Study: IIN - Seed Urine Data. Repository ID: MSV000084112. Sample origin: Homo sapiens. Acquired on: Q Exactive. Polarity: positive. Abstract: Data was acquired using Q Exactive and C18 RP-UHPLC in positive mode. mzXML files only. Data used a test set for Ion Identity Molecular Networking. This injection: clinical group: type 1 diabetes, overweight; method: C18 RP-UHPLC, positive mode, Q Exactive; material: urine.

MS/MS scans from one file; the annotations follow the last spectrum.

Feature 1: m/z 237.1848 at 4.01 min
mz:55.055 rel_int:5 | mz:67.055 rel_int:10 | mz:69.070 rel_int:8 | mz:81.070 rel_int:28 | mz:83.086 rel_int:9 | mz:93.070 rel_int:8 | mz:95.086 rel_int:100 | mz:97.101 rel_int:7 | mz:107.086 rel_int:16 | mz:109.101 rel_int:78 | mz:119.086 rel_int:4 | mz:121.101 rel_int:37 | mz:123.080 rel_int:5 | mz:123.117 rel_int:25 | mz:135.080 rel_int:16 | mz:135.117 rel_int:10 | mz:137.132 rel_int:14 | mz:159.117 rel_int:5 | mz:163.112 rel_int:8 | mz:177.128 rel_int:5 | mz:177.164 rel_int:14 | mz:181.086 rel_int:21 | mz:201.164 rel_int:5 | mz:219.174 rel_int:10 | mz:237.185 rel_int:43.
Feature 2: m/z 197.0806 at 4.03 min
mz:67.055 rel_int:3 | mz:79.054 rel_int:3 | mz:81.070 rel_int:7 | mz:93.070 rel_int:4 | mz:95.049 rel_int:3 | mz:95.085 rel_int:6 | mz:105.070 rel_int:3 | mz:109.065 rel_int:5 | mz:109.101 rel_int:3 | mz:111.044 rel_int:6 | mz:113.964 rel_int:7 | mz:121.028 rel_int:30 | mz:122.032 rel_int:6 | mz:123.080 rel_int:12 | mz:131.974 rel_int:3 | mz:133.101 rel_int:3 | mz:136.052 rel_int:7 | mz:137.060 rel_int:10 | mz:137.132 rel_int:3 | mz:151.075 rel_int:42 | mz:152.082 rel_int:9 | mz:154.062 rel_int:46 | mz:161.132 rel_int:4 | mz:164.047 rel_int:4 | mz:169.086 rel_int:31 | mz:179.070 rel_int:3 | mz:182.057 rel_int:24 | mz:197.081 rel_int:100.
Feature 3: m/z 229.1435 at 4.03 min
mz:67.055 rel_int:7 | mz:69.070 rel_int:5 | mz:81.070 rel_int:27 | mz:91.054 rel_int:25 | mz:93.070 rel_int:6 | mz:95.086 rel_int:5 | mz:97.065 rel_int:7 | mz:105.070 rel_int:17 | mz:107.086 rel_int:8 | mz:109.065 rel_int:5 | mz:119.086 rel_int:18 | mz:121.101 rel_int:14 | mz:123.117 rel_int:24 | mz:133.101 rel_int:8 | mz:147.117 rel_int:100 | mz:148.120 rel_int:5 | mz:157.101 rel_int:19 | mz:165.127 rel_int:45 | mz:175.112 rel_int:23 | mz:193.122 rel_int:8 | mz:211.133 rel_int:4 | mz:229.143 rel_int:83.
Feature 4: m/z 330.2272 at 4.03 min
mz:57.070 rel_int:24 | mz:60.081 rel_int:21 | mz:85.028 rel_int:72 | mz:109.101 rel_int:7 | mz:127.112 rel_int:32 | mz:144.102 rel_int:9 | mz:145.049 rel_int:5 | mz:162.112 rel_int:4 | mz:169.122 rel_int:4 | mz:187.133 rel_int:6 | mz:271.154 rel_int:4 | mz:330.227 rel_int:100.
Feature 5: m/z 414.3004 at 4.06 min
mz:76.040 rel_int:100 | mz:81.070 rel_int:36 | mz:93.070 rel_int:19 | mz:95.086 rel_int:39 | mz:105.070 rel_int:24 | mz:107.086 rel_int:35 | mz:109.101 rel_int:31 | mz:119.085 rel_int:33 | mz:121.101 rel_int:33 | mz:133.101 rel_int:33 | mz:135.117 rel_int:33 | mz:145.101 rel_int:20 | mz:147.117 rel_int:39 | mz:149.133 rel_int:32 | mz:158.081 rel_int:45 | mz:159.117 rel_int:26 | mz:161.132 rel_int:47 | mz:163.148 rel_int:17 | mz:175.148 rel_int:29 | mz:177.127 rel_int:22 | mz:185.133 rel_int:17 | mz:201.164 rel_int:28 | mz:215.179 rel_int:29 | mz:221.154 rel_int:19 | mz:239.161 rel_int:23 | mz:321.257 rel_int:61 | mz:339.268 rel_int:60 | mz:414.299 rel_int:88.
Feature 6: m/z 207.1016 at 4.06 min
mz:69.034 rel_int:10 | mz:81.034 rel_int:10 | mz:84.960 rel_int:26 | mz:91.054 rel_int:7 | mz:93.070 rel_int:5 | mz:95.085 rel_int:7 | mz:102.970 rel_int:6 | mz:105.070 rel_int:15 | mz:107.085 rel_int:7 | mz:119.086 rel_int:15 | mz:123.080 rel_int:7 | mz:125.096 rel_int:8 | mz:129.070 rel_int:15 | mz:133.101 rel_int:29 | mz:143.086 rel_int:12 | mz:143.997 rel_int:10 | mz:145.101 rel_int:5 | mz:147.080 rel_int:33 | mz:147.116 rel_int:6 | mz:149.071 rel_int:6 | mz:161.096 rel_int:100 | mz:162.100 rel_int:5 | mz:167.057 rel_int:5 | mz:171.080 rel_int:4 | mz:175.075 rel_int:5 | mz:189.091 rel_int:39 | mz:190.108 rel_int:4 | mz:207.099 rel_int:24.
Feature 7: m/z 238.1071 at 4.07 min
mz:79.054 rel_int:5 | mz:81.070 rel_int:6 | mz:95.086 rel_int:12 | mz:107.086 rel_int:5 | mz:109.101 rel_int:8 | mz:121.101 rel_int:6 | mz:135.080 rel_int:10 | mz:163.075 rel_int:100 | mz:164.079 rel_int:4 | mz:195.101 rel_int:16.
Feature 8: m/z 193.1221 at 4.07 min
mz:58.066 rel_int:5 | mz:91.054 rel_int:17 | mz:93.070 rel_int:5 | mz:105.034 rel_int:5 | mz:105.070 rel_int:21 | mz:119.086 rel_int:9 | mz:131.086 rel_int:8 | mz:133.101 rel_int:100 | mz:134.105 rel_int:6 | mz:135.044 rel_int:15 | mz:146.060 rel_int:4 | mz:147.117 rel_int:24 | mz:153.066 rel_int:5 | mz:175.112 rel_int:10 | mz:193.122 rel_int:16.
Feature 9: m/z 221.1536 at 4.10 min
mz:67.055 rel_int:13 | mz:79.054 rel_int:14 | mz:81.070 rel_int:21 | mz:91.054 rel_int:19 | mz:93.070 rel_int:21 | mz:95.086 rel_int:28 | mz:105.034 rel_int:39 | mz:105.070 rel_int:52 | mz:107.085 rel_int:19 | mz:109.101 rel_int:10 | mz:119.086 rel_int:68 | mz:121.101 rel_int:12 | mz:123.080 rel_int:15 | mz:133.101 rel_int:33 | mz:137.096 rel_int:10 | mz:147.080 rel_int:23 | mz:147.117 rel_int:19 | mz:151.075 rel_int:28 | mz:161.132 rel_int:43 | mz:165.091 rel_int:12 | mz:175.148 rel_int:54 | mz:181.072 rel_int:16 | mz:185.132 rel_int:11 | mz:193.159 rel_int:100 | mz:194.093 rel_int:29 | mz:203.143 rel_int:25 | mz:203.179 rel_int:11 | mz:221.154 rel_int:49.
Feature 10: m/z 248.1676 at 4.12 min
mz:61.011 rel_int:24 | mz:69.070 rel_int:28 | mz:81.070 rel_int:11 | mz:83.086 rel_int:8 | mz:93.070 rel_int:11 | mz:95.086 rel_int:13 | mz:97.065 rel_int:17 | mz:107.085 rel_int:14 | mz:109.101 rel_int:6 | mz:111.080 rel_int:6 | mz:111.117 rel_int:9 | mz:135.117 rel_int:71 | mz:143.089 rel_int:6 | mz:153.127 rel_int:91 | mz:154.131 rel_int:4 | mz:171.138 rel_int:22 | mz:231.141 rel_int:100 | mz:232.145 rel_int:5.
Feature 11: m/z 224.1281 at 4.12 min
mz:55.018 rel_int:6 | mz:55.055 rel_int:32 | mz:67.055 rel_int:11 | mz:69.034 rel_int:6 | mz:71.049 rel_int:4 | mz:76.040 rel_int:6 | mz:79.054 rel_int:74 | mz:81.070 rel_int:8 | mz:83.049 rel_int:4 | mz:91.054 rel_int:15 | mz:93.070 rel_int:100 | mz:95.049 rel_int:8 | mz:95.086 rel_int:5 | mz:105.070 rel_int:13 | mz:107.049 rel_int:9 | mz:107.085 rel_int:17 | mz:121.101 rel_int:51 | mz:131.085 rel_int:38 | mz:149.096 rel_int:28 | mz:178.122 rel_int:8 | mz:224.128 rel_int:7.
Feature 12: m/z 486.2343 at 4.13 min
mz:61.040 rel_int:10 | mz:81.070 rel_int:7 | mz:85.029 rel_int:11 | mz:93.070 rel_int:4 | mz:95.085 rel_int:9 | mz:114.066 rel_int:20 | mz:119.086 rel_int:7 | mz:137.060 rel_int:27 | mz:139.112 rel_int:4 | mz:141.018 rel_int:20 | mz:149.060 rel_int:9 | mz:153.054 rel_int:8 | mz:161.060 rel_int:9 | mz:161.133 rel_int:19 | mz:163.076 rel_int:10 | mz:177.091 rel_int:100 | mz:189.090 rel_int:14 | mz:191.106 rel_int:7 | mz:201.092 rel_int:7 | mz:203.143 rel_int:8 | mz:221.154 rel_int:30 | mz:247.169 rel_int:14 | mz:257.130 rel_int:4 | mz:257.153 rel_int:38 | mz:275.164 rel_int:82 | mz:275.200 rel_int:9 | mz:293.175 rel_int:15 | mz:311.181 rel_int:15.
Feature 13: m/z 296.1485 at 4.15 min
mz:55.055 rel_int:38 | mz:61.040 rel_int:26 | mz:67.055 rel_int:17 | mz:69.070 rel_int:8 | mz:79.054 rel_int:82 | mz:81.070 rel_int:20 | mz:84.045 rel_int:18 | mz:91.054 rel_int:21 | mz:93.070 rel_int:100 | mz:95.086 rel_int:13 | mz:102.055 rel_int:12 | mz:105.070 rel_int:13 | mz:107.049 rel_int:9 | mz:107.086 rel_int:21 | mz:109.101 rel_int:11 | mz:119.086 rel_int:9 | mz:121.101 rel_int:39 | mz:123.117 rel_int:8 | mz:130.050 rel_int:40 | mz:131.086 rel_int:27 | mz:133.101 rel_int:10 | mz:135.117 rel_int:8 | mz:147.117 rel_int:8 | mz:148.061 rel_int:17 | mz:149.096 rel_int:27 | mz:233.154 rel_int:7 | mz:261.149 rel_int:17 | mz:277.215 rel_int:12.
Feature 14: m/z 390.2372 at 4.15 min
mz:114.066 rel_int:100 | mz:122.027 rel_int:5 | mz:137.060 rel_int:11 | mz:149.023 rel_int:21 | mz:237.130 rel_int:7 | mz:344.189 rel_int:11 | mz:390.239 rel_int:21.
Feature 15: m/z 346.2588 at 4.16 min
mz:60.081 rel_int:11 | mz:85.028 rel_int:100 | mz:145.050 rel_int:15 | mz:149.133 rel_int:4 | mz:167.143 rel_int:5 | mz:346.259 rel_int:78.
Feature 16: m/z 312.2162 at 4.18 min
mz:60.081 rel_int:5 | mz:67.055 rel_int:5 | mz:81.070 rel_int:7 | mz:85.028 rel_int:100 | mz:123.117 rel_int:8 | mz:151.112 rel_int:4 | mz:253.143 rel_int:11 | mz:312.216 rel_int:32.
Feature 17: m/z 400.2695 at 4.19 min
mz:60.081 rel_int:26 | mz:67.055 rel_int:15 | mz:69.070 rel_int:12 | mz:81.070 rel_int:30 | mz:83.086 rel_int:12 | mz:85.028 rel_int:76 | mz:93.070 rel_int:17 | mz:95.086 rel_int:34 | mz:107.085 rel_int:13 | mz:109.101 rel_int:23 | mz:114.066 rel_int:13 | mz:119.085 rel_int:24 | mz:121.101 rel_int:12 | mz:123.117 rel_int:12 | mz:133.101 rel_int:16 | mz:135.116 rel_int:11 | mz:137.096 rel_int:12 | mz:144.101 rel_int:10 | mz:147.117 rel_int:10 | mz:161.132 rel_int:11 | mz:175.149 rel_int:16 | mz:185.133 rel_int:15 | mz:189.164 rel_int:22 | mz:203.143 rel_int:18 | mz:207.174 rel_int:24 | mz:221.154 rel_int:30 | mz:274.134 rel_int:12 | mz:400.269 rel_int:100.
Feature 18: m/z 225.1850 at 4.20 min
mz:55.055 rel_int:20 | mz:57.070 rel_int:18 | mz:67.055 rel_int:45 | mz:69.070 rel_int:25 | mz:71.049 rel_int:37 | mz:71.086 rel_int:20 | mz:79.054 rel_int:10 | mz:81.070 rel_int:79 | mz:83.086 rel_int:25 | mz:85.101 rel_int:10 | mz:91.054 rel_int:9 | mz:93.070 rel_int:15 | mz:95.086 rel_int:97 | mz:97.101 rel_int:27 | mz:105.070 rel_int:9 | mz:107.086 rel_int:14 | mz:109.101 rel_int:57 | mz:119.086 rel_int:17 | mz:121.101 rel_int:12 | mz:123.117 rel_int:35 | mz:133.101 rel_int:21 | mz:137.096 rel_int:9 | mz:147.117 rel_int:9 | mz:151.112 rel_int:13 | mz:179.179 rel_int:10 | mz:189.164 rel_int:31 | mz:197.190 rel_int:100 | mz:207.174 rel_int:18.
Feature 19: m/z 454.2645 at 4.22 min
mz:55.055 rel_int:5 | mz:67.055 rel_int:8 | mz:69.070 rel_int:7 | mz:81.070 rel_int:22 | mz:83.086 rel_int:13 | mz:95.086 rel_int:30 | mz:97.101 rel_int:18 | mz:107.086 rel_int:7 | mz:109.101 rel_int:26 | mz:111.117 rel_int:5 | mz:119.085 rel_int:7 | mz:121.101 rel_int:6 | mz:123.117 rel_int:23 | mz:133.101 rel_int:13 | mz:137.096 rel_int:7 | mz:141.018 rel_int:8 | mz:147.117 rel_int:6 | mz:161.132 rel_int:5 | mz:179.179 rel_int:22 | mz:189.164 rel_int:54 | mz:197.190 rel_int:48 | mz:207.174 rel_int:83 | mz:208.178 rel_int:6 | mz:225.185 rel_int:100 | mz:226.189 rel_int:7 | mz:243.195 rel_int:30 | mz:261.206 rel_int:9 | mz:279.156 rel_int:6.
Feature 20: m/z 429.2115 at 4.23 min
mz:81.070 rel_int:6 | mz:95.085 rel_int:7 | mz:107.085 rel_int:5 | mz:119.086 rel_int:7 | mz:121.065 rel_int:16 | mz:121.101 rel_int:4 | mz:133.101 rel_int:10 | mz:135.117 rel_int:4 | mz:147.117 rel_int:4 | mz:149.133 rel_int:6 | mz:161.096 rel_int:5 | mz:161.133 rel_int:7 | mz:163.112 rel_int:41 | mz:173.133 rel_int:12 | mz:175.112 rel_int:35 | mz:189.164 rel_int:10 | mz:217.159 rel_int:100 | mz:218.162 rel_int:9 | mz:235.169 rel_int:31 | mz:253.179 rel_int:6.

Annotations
1 (237.1848): Composition C15H25O2+; not identified further.
2 (197.0806): Composition C10H13O4+; not identified further.
3 (229.1435): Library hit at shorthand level: FA 12:2;O2 | C12H20O4 | [M+H]+. Class: fatty acid.
4 (330.2272): Main product ions: 127.112 C8H15O+, 85.028 C4H5O2+, 60.081 C3H10N+, 57.070 C4H9+. Level 3: CAR 10:1;O | C17H31NO5 | [M+H]+.
5 (414.3004): Composition C26H40NO3+; not identified further. Likely class: Steroids and steroid derivatives.
6 (207.1016): Composition C12H15O3+; not identified further.
7 (238.1071): Composition C12H16NO4+; not identified further.
8 (193.1221): Composition C12H17O2+; not identified further.
9 (221.1536): Fragments: 193.159 C13H21O+, 119.086 C9H11+. Composition C14H21O2+; not identified further. Co-elutes with 5, which gives this ion as a fragment: possibly formed in the source.
10 (248.1676): Fragment formulas: 231.141 C12H23O2S+, 171.138 C10H19O2+, 153.127 C10H17O+, 135.117 C10H15+, 69.070 C5H9+, 61.011 C2H5S+. Composition C12H26NO2S+; not identified further.
11 (224.1281): Fragments: 121.101 C9H13+, 93.070 C7H9+, 79.054 C6H7+. Composition C12H18NO3+; not identified further. Likely class: Carboxylic acids and derivatives.
12 (486.2343): Ion C23H36NO10+, likely [M+NH4]+ of C23H32O10; structure open.
13 (296.1485): Ion C15H22NO5+, likely [M+H]+ of C15H21NO5; structure open. Likely class: Carboxylic acids and derivatives.
14 (390.2372): No confident match or formula.
15 (346.2588): Fragments: 145.050 C6H9O4+, 85.028 C4H5O2+. acylcarnitine; CAR 11:0;O; C18H35NO5; [M+H]+. Only the carbons, unsaturation and extra oxygens of the chain are known.
16 (312.2162): acylcarnitine; CAR 10:2; C17H29NO4; [M+H]+. Double-bond position and branching are not determined.
17 (400.2695): Lipid: CAR 14:2;O2 (C21H37NO6, [M+H]+).
18 (225.1850): Composition C14H25O2+; not identified further. Likely class: Fatty Acyls.
19 (454.2645): Ion C20H40NO10+, likely [M+NH4]+ of C20H36O10; structure open. Likely class: Fatty Acyls.
20 (429.2115): Ion C21H33O9+, likely [M+H]+ of C21H32O9; structure open.
